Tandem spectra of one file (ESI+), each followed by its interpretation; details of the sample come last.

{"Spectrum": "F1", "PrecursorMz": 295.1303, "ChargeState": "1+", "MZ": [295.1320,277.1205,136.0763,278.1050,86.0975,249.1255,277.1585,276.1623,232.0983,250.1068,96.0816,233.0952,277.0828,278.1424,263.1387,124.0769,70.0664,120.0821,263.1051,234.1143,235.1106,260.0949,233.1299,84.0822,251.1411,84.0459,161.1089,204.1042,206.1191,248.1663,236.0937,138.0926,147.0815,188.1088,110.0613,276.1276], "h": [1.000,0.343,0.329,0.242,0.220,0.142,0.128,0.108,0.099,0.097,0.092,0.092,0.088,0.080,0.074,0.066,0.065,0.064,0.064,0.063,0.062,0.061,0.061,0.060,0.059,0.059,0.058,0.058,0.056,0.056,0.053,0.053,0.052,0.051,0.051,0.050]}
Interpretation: Composition C14H19N2O5+; not identified further. It comes off at 197 s.
Peaks:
- m/z 295.1320 precursor
- m/z 278.1050 C14H16NO5+
- m/z 277.1205 C14H17N2O4+
- m/z 263.1051 C13H15N2O4+
- m/z 260.0949 C14H14NO4+
- m/z 251.1411 C13H19N2O3+
- m/z 249.1255 C13H17N2O3+
- m/z 236.0937 C12H14NO4+
- m/z 234.1143 C13H16NO3+
- m/z 233.1299 C13H17N2O2+
- m/z 232.0983 C13H14NO3+
- m/z 206.1191 C12H16NO2+
- m/z 204.1042 C12H14NO2+
- m/z 188.1088 C12H14NO+
- m/z 161.1089 C10H13N2+
- m/z 147.0815 C10H11O+
- m/z 138.0926 C8H12NO+
- m/z 136.0763 C8H10NO+
- m/z 124.0769 C7H10NO+
- m/z 120.0821 C8H10N+
- m/z 110.0613 C6H8NO+
- m/z 96.0816 C6H10N+
- m/z 86.0975 C5H12N+
- m/z 84.0822 C5H10N+
- m/z 84.0459 C4H6NO+
- m/z 70.0664 C4H8N+

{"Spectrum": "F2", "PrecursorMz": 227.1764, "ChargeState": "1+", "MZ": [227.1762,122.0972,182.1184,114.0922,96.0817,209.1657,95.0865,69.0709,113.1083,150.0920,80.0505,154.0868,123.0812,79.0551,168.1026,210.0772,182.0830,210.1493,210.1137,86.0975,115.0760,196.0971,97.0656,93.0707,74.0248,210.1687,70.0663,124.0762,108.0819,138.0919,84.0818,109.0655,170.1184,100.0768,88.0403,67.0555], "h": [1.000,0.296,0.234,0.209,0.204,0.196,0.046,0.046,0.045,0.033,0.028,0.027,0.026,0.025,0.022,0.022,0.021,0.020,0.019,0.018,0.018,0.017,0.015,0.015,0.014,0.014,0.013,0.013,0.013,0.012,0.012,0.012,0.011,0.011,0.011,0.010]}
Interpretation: Best ion formula, uncertain: C12H23N2O2+. It comes off at 195 s.
Peaks:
- m/z 227.1762 precursor
- m/z 210.1493 C12H20NO2+
- m/z 209.1657 C12H21N2O+
- m/z 182.1184 C10H16NO2+
- m/z 168.1026 C9H14NO2+
- m/z 154.0868 C8H12NO2+
- m/z 150.0920 C9H12NO+
- m/z 138.0919 C8H12NO+
- m/z 124.0762 C7H10NO+
- m/z 122.0972 C8H12N+
- m/z 115.0760 C6H11O2+
- m/z 114.0922 C6H12NO+
- m/z 113.1083 C6H13N2+
- m/z 108.0819 C7H10N+
- m/z 97.0656 C6H9O+
- m/z 96.0817 C6H10N+
- m/z 95.0865 C7H11+
- m/z 93.0707 C7H9+
- m/z 86.0975 C5H12N+
- m/z 84.0818 C5H10N+
- m/z 80.0505 C5H6N+
- m/z 79.0551 C6H7+
- m/z 74.0248 C2H4NO2+
- m/z 70.0663 C4H8N+
- m/z 69.0709 C5H9+

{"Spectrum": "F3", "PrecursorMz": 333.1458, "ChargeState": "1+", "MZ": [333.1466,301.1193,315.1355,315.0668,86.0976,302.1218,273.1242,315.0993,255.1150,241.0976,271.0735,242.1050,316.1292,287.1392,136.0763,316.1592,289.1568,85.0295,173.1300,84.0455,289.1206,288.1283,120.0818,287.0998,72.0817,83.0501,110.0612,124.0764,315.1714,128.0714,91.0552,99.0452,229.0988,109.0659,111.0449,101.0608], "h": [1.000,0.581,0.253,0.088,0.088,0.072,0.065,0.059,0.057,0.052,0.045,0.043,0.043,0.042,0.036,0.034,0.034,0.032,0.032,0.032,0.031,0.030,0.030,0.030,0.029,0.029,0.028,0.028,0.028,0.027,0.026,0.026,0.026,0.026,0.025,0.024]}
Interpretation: Best ion formula, uncertain: C17H21N2O5+. It comes off at 196 s.
Peaks:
- m/z 333.1466 precursor
- m/z 315.1355 C17H19N2O4+
- m/z 301.1193 C16H17N2O4+
- m/z 289.1568 C16H21N2O3+
- m/z 289.1206 C15H17N2O4+
- m/z 287.1392 C16H19N2O3+
- m/z 273.1242 C15H17N2O3+
- m/z 271.0735 C14H11N2O4+
- m/z 255.1150 C15H15N2O2+
- m/z 242.1050 C11H16NO5+
- m/z 241.0976 C14H13N2O2+
- m/z 229.0988 C13H13N2O2+
- m/z 136.0763 C8H10NO+
- m/z 128.0714 C6H10NO2+
- m/z 124.0764 C7H10NO+
- m/z 120.0818 C8H10N+
- m/z 111.0449 C6H7O2+
- m/z 110.0612 C6H8NO+
- m/z 109.0659 C7H9O+
- m/z 101.0608 C5H9O2+
- m/z 99.0452 C5H7O2+
- m/z 91.0552 C7H7+
- m/z 86.0976 C5H12N+
- m/z 85.0295 C4H5O2+
- m/z 84.0455 C4H6NO+
- m/z 83.0501 C5H7O+
- m/z 72.0817 C4H10N+

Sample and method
Source given for the study: environmental samples
Sample metadata: extract: PPL solid-phase extraction; material: algae extract 45% in marine DOM; method: laboratory 12
Title: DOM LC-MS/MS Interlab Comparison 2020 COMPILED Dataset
